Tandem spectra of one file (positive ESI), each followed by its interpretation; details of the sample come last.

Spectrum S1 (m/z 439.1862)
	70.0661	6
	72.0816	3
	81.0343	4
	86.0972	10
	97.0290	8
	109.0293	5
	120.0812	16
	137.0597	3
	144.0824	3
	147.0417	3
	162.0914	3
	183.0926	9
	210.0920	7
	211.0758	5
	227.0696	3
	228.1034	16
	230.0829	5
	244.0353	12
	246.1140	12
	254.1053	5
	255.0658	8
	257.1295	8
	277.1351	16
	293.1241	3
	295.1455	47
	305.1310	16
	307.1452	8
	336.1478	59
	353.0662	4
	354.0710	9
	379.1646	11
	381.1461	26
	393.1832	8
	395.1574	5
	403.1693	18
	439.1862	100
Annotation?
Best formula C24H26N2O6 as [M+H]+; not identified further. It comes off at 9.8 min.

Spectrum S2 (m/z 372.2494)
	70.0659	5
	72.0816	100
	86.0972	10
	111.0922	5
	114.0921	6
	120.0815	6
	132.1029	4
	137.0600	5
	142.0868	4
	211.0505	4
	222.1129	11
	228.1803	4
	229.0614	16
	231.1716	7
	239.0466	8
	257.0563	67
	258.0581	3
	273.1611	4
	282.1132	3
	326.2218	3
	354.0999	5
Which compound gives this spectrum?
Ion C18H34N3O5+, likely [M+H]+ of C18H33N3O5; structure open. It comes off at 9.8 min.

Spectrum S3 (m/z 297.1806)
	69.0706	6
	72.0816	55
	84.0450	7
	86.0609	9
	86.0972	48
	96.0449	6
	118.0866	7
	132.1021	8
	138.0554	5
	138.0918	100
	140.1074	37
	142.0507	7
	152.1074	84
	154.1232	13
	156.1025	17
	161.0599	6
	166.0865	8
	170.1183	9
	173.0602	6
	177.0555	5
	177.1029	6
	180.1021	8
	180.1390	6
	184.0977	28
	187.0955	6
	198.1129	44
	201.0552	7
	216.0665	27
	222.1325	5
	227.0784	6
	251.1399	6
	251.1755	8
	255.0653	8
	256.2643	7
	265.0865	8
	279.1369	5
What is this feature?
Composition C15H25N2O4+; not identified further. It comes off at 9.8 min.

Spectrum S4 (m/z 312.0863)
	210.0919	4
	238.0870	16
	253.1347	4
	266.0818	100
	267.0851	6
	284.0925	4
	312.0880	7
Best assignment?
Ion C17H14NO5+, likely [M+H]+ of C17H13NO5; structure open. It comes off at 9.8 min.

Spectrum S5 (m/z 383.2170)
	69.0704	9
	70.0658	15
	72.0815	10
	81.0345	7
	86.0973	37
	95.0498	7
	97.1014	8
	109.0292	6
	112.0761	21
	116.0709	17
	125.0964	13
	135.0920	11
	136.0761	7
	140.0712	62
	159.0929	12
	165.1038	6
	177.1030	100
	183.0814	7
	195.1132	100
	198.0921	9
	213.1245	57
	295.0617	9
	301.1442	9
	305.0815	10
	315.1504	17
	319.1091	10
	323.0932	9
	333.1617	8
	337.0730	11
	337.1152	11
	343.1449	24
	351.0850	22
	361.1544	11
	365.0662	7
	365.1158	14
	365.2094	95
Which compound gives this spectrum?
Ion C19H31N2O6+, likely [M+H]+ of C19H30N2O6; structure open. It comes off at 9.8 min.

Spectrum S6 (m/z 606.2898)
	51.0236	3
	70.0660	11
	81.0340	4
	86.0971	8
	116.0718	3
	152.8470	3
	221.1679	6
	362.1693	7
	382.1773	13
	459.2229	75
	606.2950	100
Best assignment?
Ion C30H41N5NaO7+, likely [M+Na]+ of C30H41N5O7; structure open. It comes off at 9.9 min.

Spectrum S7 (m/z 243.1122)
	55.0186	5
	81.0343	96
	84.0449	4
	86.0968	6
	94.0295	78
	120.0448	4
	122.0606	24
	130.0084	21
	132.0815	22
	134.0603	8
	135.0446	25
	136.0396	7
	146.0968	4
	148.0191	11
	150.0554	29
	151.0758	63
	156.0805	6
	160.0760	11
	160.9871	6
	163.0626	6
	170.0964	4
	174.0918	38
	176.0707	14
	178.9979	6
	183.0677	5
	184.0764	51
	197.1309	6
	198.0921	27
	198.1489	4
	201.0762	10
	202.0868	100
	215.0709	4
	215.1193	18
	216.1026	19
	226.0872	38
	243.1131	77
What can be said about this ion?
The ion is best explained as C14H15N2O2+. It comes off at 9.9 min.

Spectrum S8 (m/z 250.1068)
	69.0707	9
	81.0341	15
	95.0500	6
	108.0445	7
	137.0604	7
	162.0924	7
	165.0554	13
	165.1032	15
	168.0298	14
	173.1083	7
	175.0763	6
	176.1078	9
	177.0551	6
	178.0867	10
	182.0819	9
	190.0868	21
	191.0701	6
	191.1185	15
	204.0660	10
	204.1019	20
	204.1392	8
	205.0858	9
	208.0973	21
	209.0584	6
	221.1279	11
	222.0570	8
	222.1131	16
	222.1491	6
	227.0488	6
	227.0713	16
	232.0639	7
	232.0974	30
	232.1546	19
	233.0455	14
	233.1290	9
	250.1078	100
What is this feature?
Peaks explained: 232.0974 C13H14NO3+, 208.0973 C11H14NO3+. Composition C13H16NO4+; not identified further. It comes off at 9.9 min.

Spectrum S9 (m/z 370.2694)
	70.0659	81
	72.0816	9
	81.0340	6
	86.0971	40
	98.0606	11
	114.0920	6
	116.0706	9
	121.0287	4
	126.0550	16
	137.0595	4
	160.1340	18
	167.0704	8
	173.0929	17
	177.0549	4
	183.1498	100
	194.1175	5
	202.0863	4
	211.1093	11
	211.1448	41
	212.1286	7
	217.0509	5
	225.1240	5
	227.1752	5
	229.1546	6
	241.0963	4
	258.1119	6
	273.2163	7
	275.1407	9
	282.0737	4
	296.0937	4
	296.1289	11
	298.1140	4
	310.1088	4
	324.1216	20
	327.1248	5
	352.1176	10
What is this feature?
Ion C19H36N3O4+, likely [M+H]+ of C19H35N3O4; structure open. It comes off at 9.9 min.

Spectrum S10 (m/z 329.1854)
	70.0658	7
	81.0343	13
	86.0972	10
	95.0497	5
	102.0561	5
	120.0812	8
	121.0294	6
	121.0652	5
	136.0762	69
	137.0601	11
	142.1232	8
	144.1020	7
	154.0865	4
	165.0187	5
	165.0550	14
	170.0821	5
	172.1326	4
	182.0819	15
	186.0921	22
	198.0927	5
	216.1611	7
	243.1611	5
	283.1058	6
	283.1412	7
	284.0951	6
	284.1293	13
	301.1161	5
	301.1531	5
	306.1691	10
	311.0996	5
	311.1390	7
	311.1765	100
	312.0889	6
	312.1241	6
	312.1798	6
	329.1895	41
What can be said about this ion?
Composition C19H25N2O3+; not identified further. It comes off at 9.9 min.

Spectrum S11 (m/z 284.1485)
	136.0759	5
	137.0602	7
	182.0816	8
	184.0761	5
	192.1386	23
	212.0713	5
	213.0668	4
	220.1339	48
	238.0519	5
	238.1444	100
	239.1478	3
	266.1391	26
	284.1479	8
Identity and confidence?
Ion C14H22NO5+, likely [M+H]+ of C14H21NO5; structure open. It comes off at 10.0 min.

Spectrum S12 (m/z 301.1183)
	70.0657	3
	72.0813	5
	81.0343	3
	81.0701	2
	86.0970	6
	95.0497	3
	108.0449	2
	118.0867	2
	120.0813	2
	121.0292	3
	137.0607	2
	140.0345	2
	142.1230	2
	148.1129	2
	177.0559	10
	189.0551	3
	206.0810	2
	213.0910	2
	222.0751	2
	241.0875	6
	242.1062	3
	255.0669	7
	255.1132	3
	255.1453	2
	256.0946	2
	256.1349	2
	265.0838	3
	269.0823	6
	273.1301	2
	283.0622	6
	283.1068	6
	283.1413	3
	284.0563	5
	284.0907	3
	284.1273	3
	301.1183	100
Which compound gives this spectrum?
Peaks explained: 255.0669 C15H11O4+, 177.0559 C10H9O3+. Ion C16H17N2O4+, likely [M+H]+ of C16H16N2O4; structure open. It comes off at 10.0 min.

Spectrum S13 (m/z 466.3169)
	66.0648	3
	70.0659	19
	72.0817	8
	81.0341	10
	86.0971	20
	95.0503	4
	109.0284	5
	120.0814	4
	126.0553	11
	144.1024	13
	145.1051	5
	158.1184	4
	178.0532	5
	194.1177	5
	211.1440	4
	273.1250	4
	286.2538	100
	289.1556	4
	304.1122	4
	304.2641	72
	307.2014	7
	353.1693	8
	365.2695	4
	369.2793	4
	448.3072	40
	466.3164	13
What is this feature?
Fragments: 448.3072 C26H42NO5+, 304.2641 C20H34NO+, 286.2538 C20H32N+, 144.1024 C7H14NO2+, 86.0971 C5H12N+, 70.0659 C4H8N+. Composition C26H44NO6+; not identified further. It comes off at 10.0 min.

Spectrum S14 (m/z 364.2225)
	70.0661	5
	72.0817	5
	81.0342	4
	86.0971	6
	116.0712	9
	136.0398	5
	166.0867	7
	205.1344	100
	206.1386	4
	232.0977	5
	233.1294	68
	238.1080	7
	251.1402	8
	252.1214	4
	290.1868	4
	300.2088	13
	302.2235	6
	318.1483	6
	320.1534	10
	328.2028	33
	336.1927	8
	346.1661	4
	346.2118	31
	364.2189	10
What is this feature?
Ion C19H30N3O4+, likely [M+H]+ of C19H29N3O4; structure open. It comes off at 10.0 min.

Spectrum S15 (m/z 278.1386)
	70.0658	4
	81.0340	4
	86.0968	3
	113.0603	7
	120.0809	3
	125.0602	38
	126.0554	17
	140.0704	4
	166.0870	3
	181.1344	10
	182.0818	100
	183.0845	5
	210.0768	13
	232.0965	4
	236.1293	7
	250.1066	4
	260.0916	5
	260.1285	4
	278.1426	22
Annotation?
Fragments: 182.0818 C9H12NO3+, 126.0554 C6H8NO2+, 125.0602 C7H9O2+. Ion C15H20NO4+, likely [M+H]+ of C15H19NO4; structure open. It comes off at 10.0 min.

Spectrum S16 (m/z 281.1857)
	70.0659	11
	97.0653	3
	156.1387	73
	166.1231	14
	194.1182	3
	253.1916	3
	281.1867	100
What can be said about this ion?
Composition C15H25N2O3+; not identified further. It comes off at 10.0 min.

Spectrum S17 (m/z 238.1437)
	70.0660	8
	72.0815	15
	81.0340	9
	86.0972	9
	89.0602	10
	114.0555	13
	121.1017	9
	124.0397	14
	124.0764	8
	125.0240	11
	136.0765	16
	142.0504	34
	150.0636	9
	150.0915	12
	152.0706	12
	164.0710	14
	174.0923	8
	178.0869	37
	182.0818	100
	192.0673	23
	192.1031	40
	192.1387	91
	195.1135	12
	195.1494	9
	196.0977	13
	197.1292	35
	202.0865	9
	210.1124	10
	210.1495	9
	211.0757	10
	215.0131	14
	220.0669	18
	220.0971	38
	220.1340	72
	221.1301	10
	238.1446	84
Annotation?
Fragment formulas: 192.1387 C12H18NO+, 182.0818 C9H12NO3+. Composition C13H20NO3+; not identified further. It comes off at 10.0 min.

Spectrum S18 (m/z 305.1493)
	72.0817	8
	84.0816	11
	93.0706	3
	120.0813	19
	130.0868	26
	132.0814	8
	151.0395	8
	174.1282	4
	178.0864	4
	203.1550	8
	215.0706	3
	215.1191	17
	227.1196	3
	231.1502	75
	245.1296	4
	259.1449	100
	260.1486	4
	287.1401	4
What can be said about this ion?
Composition C16H21N2O4+; not identified further. It comes off at 10.1 min.

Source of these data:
Source given for the study: cereal vinegar sediment (food)
Instrument: Q Exactive HF-X
Preparation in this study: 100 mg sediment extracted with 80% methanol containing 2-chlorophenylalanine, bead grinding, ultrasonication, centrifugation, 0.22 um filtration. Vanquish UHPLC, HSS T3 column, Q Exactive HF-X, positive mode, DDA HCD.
Sample: extract: 80% methanol; material: cereal vinegar sediment; method: positive mode, HSS T3, Q Exactive HF-X
Dataset: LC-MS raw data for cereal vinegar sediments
